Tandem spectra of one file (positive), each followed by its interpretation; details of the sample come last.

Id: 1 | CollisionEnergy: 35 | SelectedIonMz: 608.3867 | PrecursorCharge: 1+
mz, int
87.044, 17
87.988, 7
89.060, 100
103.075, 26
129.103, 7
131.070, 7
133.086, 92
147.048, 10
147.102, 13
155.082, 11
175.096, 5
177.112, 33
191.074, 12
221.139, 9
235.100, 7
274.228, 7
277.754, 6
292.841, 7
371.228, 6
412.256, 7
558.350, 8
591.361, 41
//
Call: C26H54O14, [M+NH4]+: HO-PEG13-OH or an isomer (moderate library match). O(CCOCCOCCOCCOCCO)CCOCCOCCOCCOCCOCCOCCOCCO. RT = 1.7 min.
Annotated peaks: 87.044 C4H7O2+; 89.060 C4H9O2+; 221.139 C10H21O5+

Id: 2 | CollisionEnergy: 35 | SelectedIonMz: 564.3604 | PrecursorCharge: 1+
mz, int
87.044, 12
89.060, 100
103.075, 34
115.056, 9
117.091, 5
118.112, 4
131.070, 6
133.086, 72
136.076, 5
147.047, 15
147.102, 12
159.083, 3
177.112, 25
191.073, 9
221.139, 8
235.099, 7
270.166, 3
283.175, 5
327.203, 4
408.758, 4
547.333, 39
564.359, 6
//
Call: Level 3: C24H50O13 | [M+NH4]+ | dodecaethylene glycol or isomer | OCCOCCOCCOCCOCCOCCOCCOCCOCCOCCOCCOCCO. RT = 1.7 min.
Annotated peaks: 87.044 C4H7O2+; 89.060 C4H9O2+; 117.091 C6H13O2+; 131.070 C6H11O3+; 221.139 C10H21O5+; 547.333 C24H51O13+; 564.359 C24H54NO13+ precursor

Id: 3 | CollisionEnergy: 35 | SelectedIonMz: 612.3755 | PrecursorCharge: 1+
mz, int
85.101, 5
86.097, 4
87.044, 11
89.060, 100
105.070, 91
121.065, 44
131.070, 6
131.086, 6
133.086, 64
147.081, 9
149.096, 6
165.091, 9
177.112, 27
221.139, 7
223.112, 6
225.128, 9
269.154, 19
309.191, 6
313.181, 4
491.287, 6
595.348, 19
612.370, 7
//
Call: Ion C32H54NO10+, likely [M+NH4]+ of C32H50O10; structure open. RT = 1.8 min.
Annotated peaks: 85.101 C6H13+; 87.044 C4H7O2+; 89.060 C4H9O2+; 105.070 C8H9+; 121.065 C8H9O+; 131.070 C6H11O3+; 131.086 C10H11+; 147.081 C10H11O+; 149.096 C10H13O+; 165.091 C10H13O2+; 221.139 C10H21O5+; 223.112 C16H15O+; 225.128 C16H17O+; 269.154 C18H21O2+; 309.191 C14H29O7+; 491.287 C24H43O10+; 595.348 C32H51O10+; 612.370 C32H54NO10+ precursor
Ranked candidates for C32H50O10 [M+NH4]+: CC(c1ccccc1)c1ccc(OCCOCCOCCOCCOCCOCCOCCOCCOCCO)cc1 (in silico) 9%; OCCOCCOCCOCCOCCOCCOCCOCCOCCOc1ccccc1CCc1ccccc1 (in silico) 3%; other 88%

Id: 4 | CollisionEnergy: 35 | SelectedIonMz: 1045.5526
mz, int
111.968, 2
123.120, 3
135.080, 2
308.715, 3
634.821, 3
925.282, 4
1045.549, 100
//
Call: No annotation. RT = 1.8 min

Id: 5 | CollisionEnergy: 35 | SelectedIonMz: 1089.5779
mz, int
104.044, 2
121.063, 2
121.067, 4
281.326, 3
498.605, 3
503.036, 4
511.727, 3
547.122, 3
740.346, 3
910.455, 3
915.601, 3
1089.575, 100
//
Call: Unknown. RT = 1.9 min

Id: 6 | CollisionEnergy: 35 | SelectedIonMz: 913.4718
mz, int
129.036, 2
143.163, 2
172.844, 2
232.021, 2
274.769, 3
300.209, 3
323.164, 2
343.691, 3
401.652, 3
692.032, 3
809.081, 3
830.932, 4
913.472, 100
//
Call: No annotation. RT = 1.9 min

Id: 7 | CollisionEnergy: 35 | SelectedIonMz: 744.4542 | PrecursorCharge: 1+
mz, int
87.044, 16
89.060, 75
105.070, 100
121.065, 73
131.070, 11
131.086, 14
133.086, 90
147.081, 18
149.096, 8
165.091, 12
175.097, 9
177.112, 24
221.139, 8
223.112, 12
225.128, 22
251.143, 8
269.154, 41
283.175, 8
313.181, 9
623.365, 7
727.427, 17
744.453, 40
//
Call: Ion C38H66NO13+, likely [M+NH4]+ of C38H62O13; structure open. RT = 1.9 min.
Annotated peaks: 87.044 C4H7O2+; 89.060 C4H9O2+; 105.070 C8H9+; 121.065 C8H9O+; 131.070 C6H11O3+; 131.086 C10H11+; 147.081 C10H11O+; 149.096 C10H13O+; 165.091 C10H13O2+; 175.097 C8H15O4+; 221.139 C10H21O5+; 223.112 C16H15O+; 225.128 C16H17O+; 251.143 C18H19O+; 269.154 C18H21O2+; 283.175 C12H27O7+; 313.181 C20H25O3+; 623.365 C30H55O13+; 727.427 C38H63O13+; 744.453 C38H66NO13+ precursor

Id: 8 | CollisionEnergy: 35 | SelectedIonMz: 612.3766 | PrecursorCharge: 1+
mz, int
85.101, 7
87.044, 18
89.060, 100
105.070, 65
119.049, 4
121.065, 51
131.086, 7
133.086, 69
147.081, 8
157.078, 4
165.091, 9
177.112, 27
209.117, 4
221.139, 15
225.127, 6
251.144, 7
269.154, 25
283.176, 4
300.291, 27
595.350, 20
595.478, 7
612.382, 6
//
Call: Composition C32H54NO10+; not identified further. RT = 1.9 min.
Annotated peaks: 85.101 C6H13+; 87.044 C4H7O2+; 89.060 C4H9O2+; 105.070 C8H9+; 121.065 C8H9O+; 131.086 C10H11+; 147.081 C10H11O+; 165.091 C10H13O2+; 221.139 C10H21O5+; 225.127 C16H17O+; 251.144 C18H19O+; 269.154 C18H21O2+; 283.176 C12H27O7+; 300.291 C18H38NO2+; 595.350 C32H51O10+

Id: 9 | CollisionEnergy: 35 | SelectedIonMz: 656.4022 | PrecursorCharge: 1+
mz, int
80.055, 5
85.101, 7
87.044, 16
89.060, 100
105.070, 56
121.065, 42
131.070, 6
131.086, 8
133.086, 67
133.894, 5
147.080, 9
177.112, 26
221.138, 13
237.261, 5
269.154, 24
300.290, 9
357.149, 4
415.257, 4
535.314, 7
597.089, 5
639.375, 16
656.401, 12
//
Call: Ion C34H58NO11+, likely [M+NH4]+ of C34H54O11; structure open. RT = 1.9 min.
Annotated peaks: 85.101 C6H13+; 87.044 C4H7O2+; 89.060 C4H9O2+; 105.070 C8H9+; 121.065 C8H9O+; 131.070 C6H11O3+; 131.086 C10H11+; 147.080 C10H11O+; 221.138 C10H21O5+; 269.154 C18H21O2+; 300.290 C18H38NO2+; 357.149 C24H21O3+; 639.375 C34H55O11+; 656.401 C34H58NO11+ precursor
Ranked candidates for C34H54O11 [M+NH4]+: CC(c1ccccc1)c1ccc(OCCOCCOCCOCCOCCOCCOCCOCCOCCOCCO)cc1 (in silico) 8%; CC(c1ccccc1)c1ccccc1OCCOCCOCCOCCOCCOCCOCCOCCOCCOCCO (in silico) 3%; other 89%

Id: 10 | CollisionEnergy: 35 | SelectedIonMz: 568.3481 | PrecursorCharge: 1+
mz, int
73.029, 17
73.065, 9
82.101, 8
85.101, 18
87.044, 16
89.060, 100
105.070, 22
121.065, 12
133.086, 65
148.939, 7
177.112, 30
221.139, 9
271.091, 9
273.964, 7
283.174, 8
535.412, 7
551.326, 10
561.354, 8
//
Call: Ion C30H50NO9+, likely [M+NH4]+ of C30H46O9; structure open. RT = 1.9 min.
Annotated peaks: 73.029 C3H5O2+; 73.065 C4H9O+; 85.101 C6H13+; 87.044 C4H7O2+; 89.060 C4H9O2+; 105.070 C8H9+; 121.065 C8H9O+; 221.139 C10H21O5+; 283.174 C12H27O7+
Ranked candidates for C30H46O9 [M+NH4]+: CC(c1ccccc1)c1ccc(OCCOCCOCCOCCOCCOCCOCCOCCO)cc1 (in silico) 17%; other 83%

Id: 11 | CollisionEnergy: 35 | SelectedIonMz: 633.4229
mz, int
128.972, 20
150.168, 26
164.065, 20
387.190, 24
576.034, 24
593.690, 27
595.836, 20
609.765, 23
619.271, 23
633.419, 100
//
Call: No annotation. RT = 2.0 min

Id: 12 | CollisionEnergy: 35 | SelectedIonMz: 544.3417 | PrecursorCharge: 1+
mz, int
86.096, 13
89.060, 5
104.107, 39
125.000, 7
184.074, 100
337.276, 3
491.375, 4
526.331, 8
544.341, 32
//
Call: LPC 20:4, C28H50NO7P, [M+H]+; lysophosphatidylcholine by its class-specific fragments. RT = 2.2 min.
Annotated peaks: 86.096 C5H12N+; 104.107 C5H14NO+; 125.000 C2H6O4P+; 184.074 C5H15NO4P+; 526.331 C28H49NO6P+; 544.341 C28H51NO7P+ precursor

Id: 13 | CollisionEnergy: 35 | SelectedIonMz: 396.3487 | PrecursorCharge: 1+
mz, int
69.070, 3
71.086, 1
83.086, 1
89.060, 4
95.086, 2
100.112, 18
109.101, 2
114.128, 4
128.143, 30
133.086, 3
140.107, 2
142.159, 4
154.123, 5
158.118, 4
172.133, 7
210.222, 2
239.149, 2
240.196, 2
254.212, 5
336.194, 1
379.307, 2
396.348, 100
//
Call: The ion is best explained as C24H46NO3+. RT = 2.2 min.
Annotated peaks: 69.070 C5H9+; 83.086 C6H11+; 95.086 C7H11+; 100.112 C6H14N+; 109.101 C8H13+; 114.128 C7H16N+; 128.143 C8H18N+; 140.107 C8H14NO+; 142.159 C9H20N+; 154.123 C9H16NO+; 158.118 C8H16NO2+; 172.133 C9H18NO2+; 210.222 C14H28N+; 240.196 C14H26NO2+; 254.212 C15H28NO2+; 396.348 C24H46NO3+ precursor

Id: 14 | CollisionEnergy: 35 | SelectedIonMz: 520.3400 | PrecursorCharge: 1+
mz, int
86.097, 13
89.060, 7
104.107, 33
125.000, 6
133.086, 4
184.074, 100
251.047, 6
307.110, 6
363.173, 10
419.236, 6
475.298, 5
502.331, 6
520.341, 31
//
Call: Lipid: LPC 18:2 (C26H50NO7P, [M+H]+). RT = 2.2 min.
Annotated peaks: 86.097 C5H12N+; 104.107 C5H14NO+; 125.000 C2H6O4P+; 184.074 C5H15NO4P+; 251.047 C12H12O4P+; 502.331 C26H49NO6P+; 520.341 C26H51NO7P+ precursor

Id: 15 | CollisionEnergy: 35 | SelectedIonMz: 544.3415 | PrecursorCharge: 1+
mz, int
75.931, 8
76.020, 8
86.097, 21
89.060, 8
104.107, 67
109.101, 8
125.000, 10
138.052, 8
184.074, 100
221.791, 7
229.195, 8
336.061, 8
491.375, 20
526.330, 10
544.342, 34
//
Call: [M+H]+ of LPC 20:4, C28H50NO7P (rule-based lipid annotation). RT = 2.2 min.
Annotated peaks: 86.097 C5H12N+; 104.107 C5H14NO+; 109.101 C8H13+; 125.000 C2H6O4P+; 184.074 C5H15NO4P+; 229.195 C17H25+; 526.330 C28H49NO6P+; 544.342 C28H51NO7P+ precursor

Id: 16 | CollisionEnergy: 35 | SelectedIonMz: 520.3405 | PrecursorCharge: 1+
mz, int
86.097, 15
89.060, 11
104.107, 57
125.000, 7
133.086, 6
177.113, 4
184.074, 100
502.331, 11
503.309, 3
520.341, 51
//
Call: lysophosphatidylcholine; LPC 18:2; C26H50NO7P; [M+H]+. RT = 2.3 min.
Annotated peaks: 86.097 C5H12N+; 104.107 C5H14NO+; 125.000 C2H6O4P+; 184.074 C5H15NO4P+; 502.331 C26H49NO6P+; 520.341 C26H51NO7P+ precursor

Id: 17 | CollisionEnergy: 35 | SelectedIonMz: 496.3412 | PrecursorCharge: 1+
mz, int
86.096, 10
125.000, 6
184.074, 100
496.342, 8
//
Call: Level 3: LPC 16:0 | C24H50NO7P | [M+H]+. RT = 2.3 min.
Annotated peaks: 86.096 C5H12N+; 125.000 C2H6O4P+; 184.074 C5H15NO4P+; 496.342 C24H51NO7P+ precursor

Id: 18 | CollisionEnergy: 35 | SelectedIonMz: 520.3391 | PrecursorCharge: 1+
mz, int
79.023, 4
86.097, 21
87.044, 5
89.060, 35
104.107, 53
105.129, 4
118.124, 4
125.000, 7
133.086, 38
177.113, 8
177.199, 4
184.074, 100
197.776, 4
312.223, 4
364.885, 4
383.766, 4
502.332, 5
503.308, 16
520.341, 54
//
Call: lysophosphatidylcholine; LPC 18:2; C26H50NO7P; [M+H]+. RT = 2.3 min.
Annotated peaks: 86.097 C5H12N+; 87.044 C4H7O2+; 104.107 C5H14NO+; 125.000 C2H6O4P+; 184.074 C5H15NO4P+; 520.341 C26H51NO7P+ precursor

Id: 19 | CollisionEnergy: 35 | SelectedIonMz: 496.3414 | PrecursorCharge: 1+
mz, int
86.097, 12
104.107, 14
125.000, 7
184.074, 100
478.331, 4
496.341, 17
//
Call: [M+H]+ of LPC 16:0, C24H50NO7P (rule-based lipid annotation). RT = 2.3 min.
Annotated peaks: 86.097 C5H12N+; 104.107 C5H14NO+; 125.000 C2H6O4P+; 184.074 C5H15NO4P+; 496.341 C24H51NO7P+ precursor

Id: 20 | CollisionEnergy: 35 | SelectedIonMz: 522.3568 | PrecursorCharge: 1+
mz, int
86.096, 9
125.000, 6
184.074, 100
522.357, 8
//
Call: Composition C26H53NO7P+; not identified further. Class: Glycerophospholipids. RT = 2.3 min.
Annotated peaks: 86.096 C5H12N+; 125.000 C2H6O4P+; 184.074 C5H15NO4P+; 522.357 C26H53NO7P+ precursor

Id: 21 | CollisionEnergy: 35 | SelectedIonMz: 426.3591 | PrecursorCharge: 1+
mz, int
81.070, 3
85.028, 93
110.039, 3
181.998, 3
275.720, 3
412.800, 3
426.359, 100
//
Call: Composition C25H48NO4+; not identified further. Class: Fatty Acyls. RT = 2.4 min.
Annotated peaks: 85.028 C4H5O2+; 426.359 C25H48NO4+ precursor

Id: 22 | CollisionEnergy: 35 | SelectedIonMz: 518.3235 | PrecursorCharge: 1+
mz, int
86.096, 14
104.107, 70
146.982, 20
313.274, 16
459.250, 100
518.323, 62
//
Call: LPC 16:0, C24H50NO7P, [M+Na]+ (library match). RT = 2.4 min.
Annotated peaks: 86.096 C5H12N+; 104.107 C5H14NO+; 146.982 C2H5NaO4P+; 313.274 C19H37O3+; 459.250 C21H41NaO7P+; 518.323 C24H50NNaO7P+ precursor

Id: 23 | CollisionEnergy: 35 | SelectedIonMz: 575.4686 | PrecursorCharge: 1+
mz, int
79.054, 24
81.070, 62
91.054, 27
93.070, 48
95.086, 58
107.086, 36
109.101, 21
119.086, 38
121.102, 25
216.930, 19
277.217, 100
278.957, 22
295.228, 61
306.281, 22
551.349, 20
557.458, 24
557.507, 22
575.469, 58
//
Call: Ion formula probably C36H63O5+. RT = 2.4 min.
Annotated peaks: 79.054 C6H7+; 81.070 C6H9+; 91.054 C7H7+; 93.070 C7H9+; 95.086 C7H11+; 107.086 C8H11+; 109.101 C8H13+; 119.086 C9H11+; 121.102 C9H13+; 277.217 C18H29O2+; 295.228 C18H31O3+; 557.458 C36H61O4+; 575.469 C36H63O5+ precursor

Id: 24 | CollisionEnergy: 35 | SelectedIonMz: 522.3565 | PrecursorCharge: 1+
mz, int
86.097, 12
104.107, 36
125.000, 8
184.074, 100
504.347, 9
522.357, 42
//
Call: LPC 18:1, C26H52NO7P, [M+H]+; lysophosphatidylcholine by its class-specific fragments. RT = 2.4 min.
Annotated peaks: 86.097 C5H12N+; 104.107 C5H14NO+; 125.000 C2H6O4P+; 184.074 C5H15NO4P+; 504.347 C26H51NO6P+; 522.357 C26H53NO7P+ precursor

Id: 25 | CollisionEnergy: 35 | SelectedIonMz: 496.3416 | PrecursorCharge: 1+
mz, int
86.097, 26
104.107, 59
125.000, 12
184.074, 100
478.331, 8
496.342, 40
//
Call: Fragments are those of a lysophosphatidylcholine. Mass fits LPC 16:0, C24H50NO7P, as [M+H]+. RT = 2.4 min.
Annotated peaks: 86.097 C5H12N+; 104.107 C5H14NO+; 125.000 C2H6O4P+; 184.074 C5H15NO4P+; 478.331 C24H49NO6P+; 496.342 C24H51NO7P+ precursor

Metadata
MS platform: Obitrap ID-X Tribrid
Run details: method: reversed-phase C18, positive ESI, lipidomics; run type: pooled QC; material: Bone
Data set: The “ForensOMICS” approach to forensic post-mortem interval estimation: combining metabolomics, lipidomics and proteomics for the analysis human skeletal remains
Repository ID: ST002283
